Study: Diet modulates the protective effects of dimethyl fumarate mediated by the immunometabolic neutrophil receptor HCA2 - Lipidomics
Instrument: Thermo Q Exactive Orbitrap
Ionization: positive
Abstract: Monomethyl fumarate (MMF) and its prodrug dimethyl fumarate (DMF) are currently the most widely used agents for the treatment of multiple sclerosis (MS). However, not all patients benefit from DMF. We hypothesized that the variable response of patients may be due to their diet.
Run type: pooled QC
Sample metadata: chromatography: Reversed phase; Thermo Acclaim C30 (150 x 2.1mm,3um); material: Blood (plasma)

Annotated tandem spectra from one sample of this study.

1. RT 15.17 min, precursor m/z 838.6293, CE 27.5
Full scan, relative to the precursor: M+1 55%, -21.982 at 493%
86.097 32 C5H12N+
146.982 100 C2H5NaO4P+
184.074 12
633.583 20
655.563 40
779.557 12 C43H81NaO8P+
838.632 6 C46H90NNaO8P+ (precursor)
Annotation: [M+Na]+ of PC 38:1, C46H90NO8P. Another ion of the same compound would help confirm this.

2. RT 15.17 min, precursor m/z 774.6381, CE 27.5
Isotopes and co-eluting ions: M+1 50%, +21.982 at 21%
91.951 5
184.074 100 C5H15NO4P+
Annotation: [M+H]+ of PC O-36:1, C44H88NO7P (rule-based lipid annotation).

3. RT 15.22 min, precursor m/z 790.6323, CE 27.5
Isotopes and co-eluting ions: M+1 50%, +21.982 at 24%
184.074 100 C5H15NO4P+
Annotation: Lipid: PC 36:0 (C44H88NO8P, [M+H]+).

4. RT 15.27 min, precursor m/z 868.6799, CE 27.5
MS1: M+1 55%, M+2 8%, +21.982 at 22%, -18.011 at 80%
91.948 10
91.954 8
100.089 5
134.964 6
184.074 100 C5H15NO4P+
186.078 5
213.076 6 C10H13O5+
360.791 5
465.344 6
627.588 7 C39H80O3P+
751.580 12 C48H80O4P+
Annotation: [M+H]+ of PC 42:3, C50H94NO8P (rule-based lipid annotation). Only the total of carbons and double bonds is known.

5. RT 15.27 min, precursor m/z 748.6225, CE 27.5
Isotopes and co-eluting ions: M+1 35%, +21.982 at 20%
91.952 25
136.051 7
136.070 7
184.074 100 C5H15NO4P+
264.967 7
607.566 13 C39H75O4+
632.751 7
Annotation: ether phosphatidylcholine; PC O-34:0; C42H86NO7P; [M+H]+.

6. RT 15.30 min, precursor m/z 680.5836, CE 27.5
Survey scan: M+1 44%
57.070 46 C4H9+
67.055 18 C5H7+
81.070 20 C6H9+
91.953 30
95.086 35 C7H11+
109.101 46 C8H13+
123.117 12 C9H15+
127.112 44 C8H15O+
133.101 10 C10H13+
166.030 8
183.175 29 C12H23O+
192.964 9
263.240 16 C18H31O+
383.316 100 C23H43O4+
463.380 70 C29H51O4+
471.370 9 C27H51O6+
491.410 11 C31H55O4+
519.439 50 C33H59O4+
Annotation: Level 3: TG 38:2 | C41H74O6 | [M+NH4]+. Only the total of carbons and double bonds is known.

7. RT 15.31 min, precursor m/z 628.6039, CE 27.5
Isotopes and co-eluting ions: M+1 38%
91.953 18
102.117 5
132.956 4
181.978 4
250.253 9 C17H32N+
252.269 10 C17H34N+
262.254 100 C18H32N+
264.269 82 C18H34N+
280.264 12 C18H34NO+
282.280 14 C18H36NO+
406.818 5
491.105 5
515.451 5
Annotation: ceramide; Cer 42:3;O2; C42H79NO3; [M+H-H2O]+.

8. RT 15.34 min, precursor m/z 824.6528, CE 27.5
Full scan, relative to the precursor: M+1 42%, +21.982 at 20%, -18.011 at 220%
86.097 5 C5H12N+
91.951 5
184.074 100 C5H15NO4P+
Annotation: Lipid: PC O-40:4 (C48H90NO7P, [M+H]+). Only the total of carbons and double bonds is known.
